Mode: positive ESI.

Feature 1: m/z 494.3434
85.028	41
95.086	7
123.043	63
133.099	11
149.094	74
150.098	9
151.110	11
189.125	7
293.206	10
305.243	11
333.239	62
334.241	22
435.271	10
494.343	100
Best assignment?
acylcarnitine; CAR 21:4;O2; C28H47NO6; [M+H]+. Eluted at 5.5 min.
Peak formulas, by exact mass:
- m/z 85.028 C4H5O2+
- m/z 95.086 C7H11+
- m/z 123.043 C7H7O2+
- m/z 133.099 C10H13+
- m/z 149.094 C10H13O+
- m/z 151.110 C10H15O+
- m/z 189.125 C13H17O+
- m/z 305.243 C20H33O2+
- m/z 333.239 C21H33O3+
- m/z 435.271 C25H39O6+
- m/z 494.343 precursor

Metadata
Organism: Mus musculus
Acquired on: maXis
Preparation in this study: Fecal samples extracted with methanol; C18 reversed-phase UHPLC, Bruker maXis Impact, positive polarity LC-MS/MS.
Extract: methanol
Method: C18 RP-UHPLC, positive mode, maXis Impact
Material: feces
Project: SEED Mouse Fecal
